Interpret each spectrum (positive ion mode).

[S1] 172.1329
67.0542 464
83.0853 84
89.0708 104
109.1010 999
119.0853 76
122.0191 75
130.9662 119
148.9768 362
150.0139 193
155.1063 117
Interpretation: Likely formula C9H14O2 ([M+NH4]+, ion C9H18NO2+). Retention 2.7 min.
Peaks: 67.0542 C5H7+ | 83.0853 C6H11+ loss of C3H7NO2 | 109.1010 C8H13+ loss of CH5NO2 | 119.0853 C9H11+ loss of 2 H2O + NH3 | 155.1063 C9H15O2+ loss of NH3

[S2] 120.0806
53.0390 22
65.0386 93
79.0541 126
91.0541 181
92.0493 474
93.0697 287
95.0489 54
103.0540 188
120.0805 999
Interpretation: Composition C8H10N+; not identified further. May be an in-source fragment. Retention 2.9 min.
Peaks: 53.0390 C4H5+ loss of C4H5N | 65.0386 C5H5+ loss of C3H5N | 79.0541 C6H7+ loss of C2H3N | 91.0541 C7H7+ loss of CH3N | 92.0493 C6H6N+ loss of C2H4 | 93.0697 C7H9+ loss of HCN | 103.0540 C8H7+ loss of NH3 | 120.0805 C8H10N+ precursor

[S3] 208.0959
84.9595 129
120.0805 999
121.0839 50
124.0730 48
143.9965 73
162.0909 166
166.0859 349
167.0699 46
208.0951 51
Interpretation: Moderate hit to N-acetylphenylalanine, CC(=O)NC(Cc1ccccc1)C(=O)O; C11H13NO3 as [M+H]+. The formula is firmer than the structure. Compound class: Carboxylic acids and derivatives. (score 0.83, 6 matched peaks). Retention 2.9 min.
Peaks: 120.0805 C8H10N+ loss of C3H4O3 | 162.0909 C10H12NO+ loss of CH2O2 | 166.0859 C9H12NO2+ loss of C2H2O | 208.0951 C11H14NO3+ precursor

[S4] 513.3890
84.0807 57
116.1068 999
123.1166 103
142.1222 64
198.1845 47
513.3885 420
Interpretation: Composition C28H53N2O6+; not identified further. Retention 2.8 min.
Peaks: 84.0807 C5H10N+ | 116.1068 C6H14NO+ | 123.1166 C9H15+ | 142.1222 C8H16NO+ | 198.1845 C12H24NO+ | 513.3885 C28H53N2O6+ precursor

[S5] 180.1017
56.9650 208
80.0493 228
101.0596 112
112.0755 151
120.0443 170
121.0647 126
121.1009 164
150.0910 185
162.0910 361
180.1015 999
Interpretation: Composition C10H14NO2+; not identified further. Retention 2.8 min.
Peaks: 80.0493 C5H6N+ | 101.0596 C5H9O2+ loss of C5H5N | 112.0755 C6H10NO+ loss of C4H4O | 120.0443 C7H6NO+ loss of C3H8O | 121.0647 C8H9O+ loss of C2H5NO | 121.1009 C9H13+ loss of CHNO2 | 150.0910 C9H12NO+ loss of CH2O | 162.0910 C10H12NO+ loss of H2O | 180.1015 C10H14NO2+ precursor

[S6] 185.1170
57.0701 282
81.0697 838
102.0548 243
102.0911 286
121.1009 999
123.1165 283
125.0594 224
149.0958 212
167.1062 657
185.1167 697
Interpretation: Likely formula C10H16O3 ([M+H]+, ion C10H17O3+). Retention 2.9 min.
Peaks: 57.0701 C4H9+ | 81.0697 C6H9+ | 121.1009 C9H13+ loss of CH2O2 + H2O | 123.1165 C9H15+ loss of CH2O3 | 125.0594 C7H9O2+ loss of C3H8O | 149.0958 C10H13O+ loss of 2 H2O | 167.1062 C10H15O2+ loss of H2O | 185.1167 C10H17O3+ precursor

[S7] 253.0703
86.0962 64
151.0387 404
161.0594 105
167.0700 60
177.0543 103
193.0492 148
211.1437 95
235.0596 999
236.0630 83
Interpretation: Likely formula C12H12O6 ([M+H]+, ion C12H13O6+). Retention 2.8 min.
Candidates for C12H12O6 [M+H]+, with the chance of each: Cc1cc(O)cc2c1C(=O)CC(O)(CC(=O)O)O2 (in silico) (10%) | 5-(2,4-dihydroxy-6-methylphenyl)-3,5-dioxopentanoic acid, Cc1cc(O)cc(O)c1C(=O)CC(=O)CC(=O)O (6%) | CC1(O)CC(=O)c2c(CC(=O)O)cc(O)cc2O1 (in silico) (6%) | other (78%)
Peaks: 151.0387 C8H7O3+ | 161.0594 C10H9O2+ loss of C2H4O4 | 167.0700 C9H11O3+ loss of C3H2O3 | 177.0543 C10H9O3+ loss of C2H4O3 | 193.0492 C10H9O4+ loss of C2H4O2 | 235.0596 C12H11O5+ loss of H2O

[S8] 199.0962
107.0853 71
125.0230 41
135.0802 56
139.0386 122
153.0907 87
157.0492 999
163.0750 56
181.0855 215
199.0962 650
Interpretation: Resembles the [M+H]+ spectrum of Frequentin (CCCC=CC=CC1CC(O)C(O)C(=O)C1C=O, m/z 253.1434); the precursor differs by -C4H6. Likely C10H14O4, observed as [M+H]+. The formula is firmer than the structure. Retention 2.9 min.
Peaks: 107.0853 C8H11+ loss of C2H4O4 | 135.0802 C9H11O+ loss of CH2O2 + H2O | 139.0386 C7H7O3+ loss of C3H8O | 153.0907 C9H13O2+ loss of CH2O2 | 157.0492 C7H9O4+ loss of C3H6 | 163.0750 C10H11O2+ loss of 2 H2O | 181.0855 C10H13O3+ loss of H2O | 199.0962 C10H15O4+ precursor

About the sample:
Mass spectrometer: Q Exactive
Run type: blank
Method: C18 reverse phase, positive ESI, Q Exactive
Data set: Chemical and Genetic Fungal Diversity
Tags: LCMS, ALTERNARIA
